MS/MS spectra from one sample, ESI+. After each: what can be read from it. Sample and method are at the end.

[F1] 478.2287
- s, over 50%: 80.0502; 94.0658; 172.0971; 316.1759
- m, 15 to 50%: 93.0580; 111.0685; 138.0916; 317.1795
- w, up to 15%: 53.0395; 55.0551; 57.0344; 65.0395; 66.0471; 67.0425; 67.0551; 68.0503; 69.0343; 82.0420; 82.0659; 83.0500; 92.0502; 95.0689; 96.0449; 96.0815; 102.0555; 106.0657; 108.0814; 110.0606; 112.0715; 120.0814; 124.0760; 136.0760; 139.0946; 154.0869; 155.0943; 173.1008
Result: Ion C21H36NO11+, likely [M+H]+ of C21H35NO11; structure open. (p = 0.96). RT 469 s.
Peak formulas, by exact mass: 53.0395 = C4H5+; 55.0551 = C4H7+; 57.0344 = C3H5O+; 65.0395 = C5H5+; 67.0551 = C5H7+; 68.0503 = C4H6N+; 69.0343 = C4H5O+; 80.0502 = C5H6N+; 82.0659 = C5H8N+; 83.0500 = C5H7O+; 92.0502 = C6H6N+; 93.0580 = C6H7N+•; 94.0658 = C6H8N+; 96.0449 = C5H6NO+; 102.0555 = C4H8NO2+; 106.0657 = C7H8N+; 108.0814 = C7H10N+; 110.0606 = C6H8NO+; 120.0814 = C8H10N+; 124.0760 = C7H10NO+; 136.0760 = C8H10NO+; 138.0916 = C8H12NO+; 172.0971 = C8H14NO3+; 316.1759 = C15H26NO6+ (C6H10O5 lost)

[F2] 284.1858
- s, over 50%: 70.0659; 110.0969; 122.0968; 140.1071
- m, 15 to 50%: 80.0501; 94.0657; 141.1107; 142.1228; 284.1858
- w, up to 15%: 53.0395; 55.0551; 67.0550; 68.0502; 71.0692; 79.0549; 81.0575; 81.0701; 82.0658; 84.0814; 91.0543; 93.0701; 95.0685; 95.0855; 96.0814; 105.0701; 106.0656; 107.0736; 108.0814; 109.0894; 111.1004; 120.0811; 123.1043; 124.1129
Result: Composition C15H26NO4+; not identified further. Class: Pyrrolizines. (p = 1.00). RT 506 s.
Peak formulas, by exact mass: 53.0395 = C4H5+; 55.0551 = C4H7+; 67.0550 = C5H7+; 68.0502 = C4H6N+; 70.0659 = C4H8N+; 79.0549 = C6H7+; 80.0501 = C5H6N+; 82.0658 = C5H8N+; 84.0814 = C5H10N+; 94.0657 = C6H8N+ (C9H18O4 lost); 96.0814 = C6H10N+ (C9H16O4 lost); 108.0814 = C7H10N+ (C8H16O4 lost); 110.0969 = C7H12N+ (C8H14O4 lost); 120.0811 = C8H10N+ (C7H16O4 lost); 122.0968 = C8H12N+ (C7H14O4 lost); 124.1129 = C8H14N+ (C7H12O4 lost); 140.1071 = C8H14NO+ (C7H12O3 lost); 142.1228 = C8H16NO+ (C7H10O3 lost); 284.1858 = C15H26NO4+ (precursor)

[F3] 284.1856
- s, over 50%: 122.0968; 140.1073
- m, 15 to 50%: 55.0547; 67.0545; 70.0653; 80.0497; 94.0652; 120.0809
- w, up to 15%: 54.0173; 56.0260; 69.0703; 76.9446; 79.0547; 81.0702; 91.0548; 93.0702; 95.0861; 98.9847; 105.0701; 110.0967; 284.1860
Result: Composition C15H26NO4+; not identified further. Class: Pyrrolizines. (p = 1.00). RT 558 s.
Peak formulas, by exact mass: 55.0547 = C4H7+; 67.0545 = C5H7+; 69.0703 = C5H9+; 70.0653 = C4H8N+; 79.0547 = C6H7+; 80.0497 = C5H6N+; 81.0702 = C6H9+; 91.0548 = C7H7+ (C8H19NO4 lost); 93.0702 = C7H9+ (C8H17NO4 lost); 94.0652 = C6H8N+ (C9H18O4 lost); 95.0861 = C7H11+ (C8H15NO4 lost); 105.0701 = C8H9+ (C7H17NO4 lost); 110.0967 = C7H12N+ (C8H14O4 lost); 120.0809 = C8H10N+ (C7H16O4 lost); 122.0968 = C8H12N+ (C7H14O4 lost); 140.1073 = C8H14NO+ (C7H12O3 lost); 284.1860 = C15H26NO4+ (precursor)

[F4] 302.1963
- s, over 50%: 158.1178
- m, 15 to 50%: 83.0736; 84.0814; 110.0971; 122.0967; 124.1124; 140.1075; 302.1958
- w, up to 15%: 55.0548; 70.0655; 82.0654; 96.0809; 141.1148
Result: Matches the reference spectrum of Trachelanthine. Formula C15H27NO5, ion [M+H]+, structure C1C[N+]2([O-])CCCC2C1COC(=O)C(O)(C(C)C)C(C)O. Compound class: Organoheterocyclic compounds / Pyrrolizidines. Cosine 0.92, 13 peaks. RT 609 s.
Peak formulas, by exact mass: 55.0548 = C4H7+; 70.0655 = C4H8N+ pyrrolinium (proline/pyrrolidine immonium); 82.0654 = C5H8N+; 84.0814 = C5H10N+; 96.0809 = C6H10N+; 110.0971 = C7H12N+ (C8H16O5 lost); 122.0967 = C8H12N+ (C7H16O5 lost); 124.1124 = C8H14N+ (C7H14O5 lost); 140.1075 = C8H14NO+ from *CC1CC[N+]2([O-])CCCC12; 158.1178 = C8H16NO2+ from *OCC1CC[N+]2([O-])CCCC12; 302.1958 = C15H28NO5+ (precursor)

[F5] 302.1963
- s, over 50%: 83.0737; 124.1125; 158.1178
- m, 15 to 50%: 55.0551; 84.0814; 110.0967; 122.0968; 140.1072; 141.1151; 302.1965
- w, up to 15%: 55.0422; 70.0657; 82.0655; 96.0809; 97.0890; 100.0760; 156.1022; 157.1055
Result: Level 2: Trachelanthine | C15H27NO5 | [M+H]+ | C1CC2C(COC(=O)C(O)(C(C)C)C(C)O)CC[N+]2([O-])C1 No standard was run, so an isomer is possible. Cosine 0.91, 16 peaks. RT 587 s.
Peak formulas, by exact mass: 55.0551 = C4H7+; 70.0657 = C4H8N+ pyrrolinium (proline/pyrrolidine immonium); 82.0655 = C5H8N+; 84.0814 = C5H10N+; 96.0809 = C6H10N+; 110.0967 = C7H12N+ (C8H16O5 lost); 122.0968 = C8H12N+ (C7H16O5 lost); 124.1125 = C8H14N+ (C7H14O5 lost); 140.1072 = C8H14NO+ from *CC1CC[N+]2([O-])CCCC12; 158.1178 = C8H16NO2+ from *OCC1CC[N+]2([O-])CCCC12; 302.1965 = C15H28NO5+ (precursor)

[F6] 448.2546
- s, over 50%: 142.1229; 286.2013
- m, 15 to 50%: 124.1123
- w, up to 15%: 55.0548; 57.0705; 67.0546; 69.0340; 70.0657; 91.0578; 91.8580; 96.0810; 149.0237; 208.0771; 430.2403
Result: Formula C21H37NO9 ([M+H]+), rings plus double bonds: 4. No structure assigned. RT 520 s.
Peak formulas, by exact mass: 55.0548 = C4H7+; 57.0705 = C4H9+; 67.0546 = C5H7+; 69.0340 = C4H5O+; 70.0657 = C4H8N+; 96.0810 = C6H10N+; 124.1123 = C8H14N+; 142.1229 = C8H16NO+; 149.0237 = C8H5O3+; 208.0771 = C14H10NO+; 286.2013 = C15H28NO4+ (C6H10O5 lost)

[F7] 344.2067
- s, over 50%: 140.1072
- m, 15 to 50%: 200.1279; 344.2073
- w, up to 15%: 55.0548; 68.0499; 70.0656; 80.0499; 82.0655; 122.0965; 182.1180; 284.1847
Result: Ion C17H30NO6+, likely [M+H]+ of C17H29NO6; structure open. Class: Pyrrolizidines. (p = 0.99). RT 545 s.
Candidates for C17H29NO6 [M+H]+, with the chance of each: 0.12 CC(=O)OC1CCN2CCC(COC(=O)C(O)(C(C)C)C(C)O)C12 (in silico); 0.88 something else
Peak formulas, by exact mass: 70.0656 = C4H8N+; 80.0499 = C5H6N+; 122.0965 = C8H12N+; 140.1072 = C8H14NO+; 182.1180 = C10H16NO2+ (C7H14O4 lost); 200.1279 = C10H18NO3+ (C7H12O3 lost); 344.2073 = C17H30NO6+ (precursor)

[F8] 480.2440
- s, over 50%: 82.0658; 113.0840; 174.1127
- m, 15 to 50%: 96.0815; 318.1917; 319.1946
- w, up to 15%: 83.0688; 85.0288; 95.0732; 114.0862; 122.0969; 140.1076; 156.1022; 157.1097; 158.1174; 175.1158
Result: Ion C21H38NO11+, likely [M+H]+ of C21H37NO11; structure open. (p = 0.96). RT 534 s.
Peak formulas, by exact mass: 82.0658 = C5H8N+; 96.0815 = C6H10N+; 156.1022 = C8H14NO2+; 174.1127 = C8H16NO3+; 318.1917 = C15H28NO6+ (C6H10O5 lost)

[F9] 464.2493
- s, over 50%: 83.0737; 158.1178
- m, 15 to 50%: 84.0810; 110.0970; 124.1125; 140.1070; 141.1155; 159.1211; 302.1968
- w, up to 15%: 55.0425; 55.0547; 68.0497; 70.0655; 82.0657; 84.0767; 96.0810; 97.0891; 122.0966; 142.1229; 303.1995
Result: Ion C21H38NO10+, likely [M+H]+ of C21H37NO10; structure open. (p = 0.97). RT 530 s.
Peak formulas, by exact mass: 55.0547 = C4H7+; 68.0497 = C4H6N+; 70.0655 = C4H8N+; 82.0657 = C5H8N+; 84.0810 = C5H10N+; 96.0810 = C6H10N+; 110.0970 = C7H12N+; 122.0966 = C8H12N+; 124.1125 = C8H14N+; 140.1070 = C8H14NO+; 158.1178 = C8H16NO2+; 302.1968 = C15H28NO5+ (C6H10O5 lost)

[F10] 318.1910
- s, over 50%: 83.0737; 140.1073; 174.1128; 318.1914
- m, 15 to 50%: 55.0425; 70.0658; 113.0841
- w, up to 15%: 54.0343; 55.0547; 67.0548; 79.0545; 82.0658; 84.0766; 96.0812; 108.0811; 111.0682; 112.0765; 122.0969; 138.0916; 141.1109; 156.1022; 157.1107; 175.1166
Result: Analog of Trachelanthine (CC(C)C(O)(C(=O)OCC1CC[N+]2([O-])CCCC12)C(C)O); mass difference +15.9949, +O. 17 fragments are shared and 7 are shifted. That gives C15H27NO6 ([M+H]+). The scaffold is a hypothesis. RT 558 s.
Peak formulas, by exact mass: 55.0547 = C4H7+; 67.0548 = C5H7+; 70.0658 = C4H8N+; 82.0658 = C5H8N+; 96.0812 = C6H10N+; 108.0811 = C7H10N+; 112.0765 = C6H10NO+; 122.0969 = C8H12N+ (C7H16O6 lost); 138.0916 = C8H12NO+ (C7H16O5 lost); 140.1073 = C8H14NO+ (C7H14O5 lost); 156.1022 = C8H14NO2+ (C7H14O4 lost); 174.1128 = C8H16NO3+ (C7H12O3 lost); 318.1914 = C15H28NO6+ (precursor)

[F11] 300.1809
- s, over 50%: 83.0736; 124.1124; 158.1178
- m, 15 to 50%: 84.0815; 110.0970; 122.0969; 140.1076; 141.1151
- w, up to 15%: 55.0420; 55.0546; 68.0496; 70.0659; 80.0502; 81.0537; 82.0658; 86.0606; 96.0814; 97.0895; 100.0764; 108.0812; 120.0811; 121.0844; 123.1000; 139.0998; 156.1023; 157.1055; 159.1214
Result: Level 3: related to the [M+H]+ ion of Trachelanthine, CC(C)C(O)(C(=O)OCC1CC[N+]2([O-])CCCC12)C(C)O, with -H2 (-2.0157 Da). (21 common, 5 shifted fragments) So [M+H]+ of C15H25NO5. Likely change: two fewer hydrogens (one more ring or double bond). The link is tentative. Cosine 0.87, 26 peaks. RT 533 s.
Peak formulas, by exact mass: 55.0546 = C4H7+; 68.0496 = C4H6N+; 70.0659 = C4H8N+; 80.0502 = C5H6N+; 82.0658 = C5H8N+; 84.0815 = C5H10N+; 96.0814 = C6H10N+; 100.0764 = C5H10NO+; 108.0812 = C7H10N+ (C8H16O5 lost); 110.0970 = C7H12N+ (C8H14O5 lost); 120.0811 = C8H10N+ (C7H16O5 lost); 122.0969 = C8H12N+ (C7H14O5 lost); 124.1124 = C8H14N+ (C7H12O5 lost); 140.1076 = C8H14NO+ (C7H12O4 lost); 156.1023 = C8H14NO2+ (C7H12O3 lost); 158.1178 = C8H16NO2+ (C7H10O3 lost)

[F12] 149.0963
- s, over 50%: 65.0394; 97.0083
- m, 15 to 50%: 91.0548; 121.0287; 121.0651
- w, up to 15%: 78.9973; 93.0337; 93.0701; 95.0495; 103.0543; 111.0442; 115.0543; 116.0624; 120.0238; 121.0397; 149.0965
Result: Composition C10H13O+; not identified further. (p = 1.00). RT 571 s.
Peak formulas, by exact mass: 65.0394 = C5H5+ (C5H8O lost); 91.0548 = C7H7+ (C3H6O lost); 93.0337 = C6H5O+ (C4H8 lost); 93.0701 = C7H9+ (C3H4O lost); 95.0495 = C6H7O+ (C4H6 lost); 103.0543 = C8H7+ (C2H6O lost); 121.0651 = C8H9O+ (C2H4 lost); 149.0965 = C10H13O+ (precursor)

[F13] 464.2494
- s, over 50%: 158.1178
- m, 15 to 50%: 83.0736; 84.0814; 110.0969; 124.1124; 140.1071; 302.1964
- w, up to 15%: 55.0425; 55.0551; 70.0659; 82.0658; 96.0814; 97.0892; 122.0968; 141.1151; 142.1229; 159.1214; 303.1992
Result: Ion C21H38NO10+, likely [M+H]+ of C21H37NO10; structure open. (p = 0.96). RT 583 s.
Peak formulas, by exact mass: 55.0551 = C4H7+; 70.0659 = C4H8N+; 82.0658 = C5H8N+; 84.0814 = C5H10N+; 96.0814 = C6H10N+; 110.0969 = C7H12N+; 122.0968 = C8H12N+; 124.1124 = C8H14N+; 140.1071 = C8H14NO+; 142.1229 = C8H16NO+; 158.1178 = C8H16NO2+; 302.1964 = C15H28NO5+ (C6H10O5 lost)

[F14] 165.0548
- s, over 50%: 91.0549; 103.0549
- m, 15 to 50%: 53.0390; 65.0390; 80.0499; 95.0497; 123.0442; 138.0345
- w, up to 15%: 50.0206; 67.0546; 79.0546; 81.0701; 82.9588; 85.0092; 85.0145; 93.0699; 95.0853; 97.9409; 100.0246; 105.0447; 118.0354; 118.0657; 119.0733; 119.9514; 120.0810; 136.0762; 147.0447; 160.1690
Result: Composition C9H9O3+; not identified further. (p = 1.00). RT 491 s.
Peak formulas, by exact mass: 53.0390 = C4H5+ (C5H4O3 lost); 65.0390 = C5H5+ (C4H4O3 lost); 67.0546 = C5H7+ (C4H2O3 lost); 79.0546 = C6H7+ (C3H2O3 lost); 81.0701 = C6H9+ (C3O3 lost); 91.0549 = C7H7+ (C2H2O3 lost); 93.0699 = C7H9+ (C2O3 lost); 95.0497 = C6H7O+ (C3H2O2 lost); 103.0549 = C8H7+ (CH2O3 lost); 123.0442 = C7H7O2+ (C2H2O lost); 147.0447 = C9H7O2+ (H2O lost)

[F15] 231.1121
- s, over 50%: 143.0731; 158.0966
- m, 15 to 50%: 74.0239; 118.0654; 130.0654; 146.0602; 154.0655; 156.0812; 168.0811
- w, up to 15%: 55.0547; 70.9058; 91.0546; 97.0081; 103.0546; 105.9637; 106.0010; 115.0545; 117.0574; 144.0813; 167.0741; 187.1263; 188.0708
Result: [M+H]+ of Tetrahydroharman-3-carboxylic acid (C13H14N2O2); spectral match. CC1NC(C(=O)O)Cc2c1[nH]c1ccccc21. Belongs to Harmala alkaloids. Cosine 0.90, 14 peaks. RT 517 s.
Peak formulas, by exact mass: 74.0239 = C2H4NO2+ (C11H11N lost); 91.0546 = C7H7+ (C6H8N2O2 lost); 115.0545 = C9H7+ (C4H8N2O2 lost); 118.0654 = C8H8N+ (C5H7NO2 lost); 130.0654 = C9H8N+ indolylmethyl (quinolinium); 143.0731 = C10H9N+•; 144.0813 = C10H10N+ (C3H5NO2 lost); 146.0602 = C9H8NO+ (C4H7NO lost); 154.0655 = C11H8N+ (C2H7NO2 lost); 156.0812 = C11H10N+ (C2H5NO2 lost); 158.0966 = C11H12N+ (C2H3NO2 lost); 168.0811 = C12H10N+ (CH5NO2 lost)

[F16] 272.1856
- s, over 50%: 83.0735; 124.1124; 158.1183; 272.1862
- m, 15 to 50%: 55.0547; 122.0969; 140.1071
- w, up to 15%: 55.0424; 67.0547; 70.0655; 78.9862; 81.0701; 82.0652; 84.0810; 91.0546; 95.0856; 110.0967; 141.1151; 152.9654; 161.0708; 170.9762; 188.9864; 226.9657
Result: Ion C14H26NO4+, likely [M+H]+ of C14H25NO4; structure open. Class: Pyrrolizidines. (p = 0.96). RT 600 s.
Candidates for C14H25NO4 [M+H]+, with the chance of each: 0.08 CC(C)CC(O)C(=O)OCC1CC[N+]2([O-])CCCC12 (in silico); 0.04 CCC(C)C(O)C(=O)OCC1CC[N+]2([O-])CCCC12 (in silico); 0.88 something else
Peak formulas, by exact mass: 55.0547 = C4H7+; 67.0547 = C5H7+; 70.0655 = C4H8N+; 81.0701 = C6H9+ (C8H17NO4 lost); 82.0652 = C5H8N+ (C9H18O4 lost); 84.0810 = C5H10N+ (C9H16O4 lost); 91.0546 = C7H7+ (C7H19NO4 lost); 95.0856 = C7H11+ (C7H15NO4 lost); 110.0967 = C7H12N+ (C7H14O4 lost); 122.0969 = C8H12N+ (C6H14O4 lost); 124.1124 = C8H14N+ (C6H12O4 lost); 140.1071 = C8H14NO+ (C6H12O3 lost); 158.1183 = C8H16NO2+ (C6H10O2 lost); 272.1862 = C14H26NO4+ (precursor)

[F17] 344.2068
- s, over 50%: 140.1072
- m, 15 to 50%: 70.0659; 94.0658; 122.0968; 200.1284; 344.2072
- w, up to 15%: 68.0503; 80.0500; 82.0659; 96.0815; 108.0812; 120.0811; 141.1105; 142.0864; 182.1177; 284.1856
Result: Ion C17H30NO6+, likely [M+H]+ of C17H29NO6; structure open. (p = 0.99). RT 507 s.
Candidates for C17H29NO6 [M+H]+, with the chance of each: 0.12 CC(=O)OC1CCN2CCC(COC(=O)C(O)(C(C)C)C(C)O)C12 (in silico); 0.88 something else
Peak formulas, by exact mass: 68.0503 = C4H6N+; 70.0659 = C4H8N+; 82.0659 = C5H8N+; 94.0658 = C6H8N+; 120.0811 = C8H10N+; 122.0968 = C8H12N+; 140.1072 = C8H14NO+; 142.0864 = C7H12NO2+; 182.1177 = C10H16NO2+ (C7H14O4 lost); 200.1284 = C10H18NO3+ (C7H12O3 lost); 284.1856 = C15H26NO4+ (C2H4O2 lost); 344.2072 = C17H30NO6+ (precursor)

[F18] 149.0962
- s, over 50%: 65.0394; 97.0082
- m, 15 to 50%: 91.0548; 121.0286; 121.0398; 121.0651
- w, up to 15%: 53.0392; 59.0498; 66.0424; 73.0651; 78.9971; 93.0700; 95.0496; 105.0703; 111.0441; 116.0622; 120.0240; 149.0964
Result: Composition C10H13O+; not identified further. (p = 1.00). RT 603 s.
Peak formulas, by exact mass: 65.0394 = C5H5+ (C5H8O lost); 73.0651 = C4H9O+ (C6H4 lost); 91.0548 = C7H7+ (C3H6O lost); 93.0700 = C7H9+ (C3H4O lost); 95.0496 = C6H7O+ (C4H6 lost); 105.0703 = C8H9+ (C2H4O lost); 121.0651 = C8H9O+ (C2H4 lost); 149.0964 = C10H13O+ (precursor)

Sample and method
Mass spectrometer: Thermo-Fisher Q-Orbitrap MS/MS
Preparation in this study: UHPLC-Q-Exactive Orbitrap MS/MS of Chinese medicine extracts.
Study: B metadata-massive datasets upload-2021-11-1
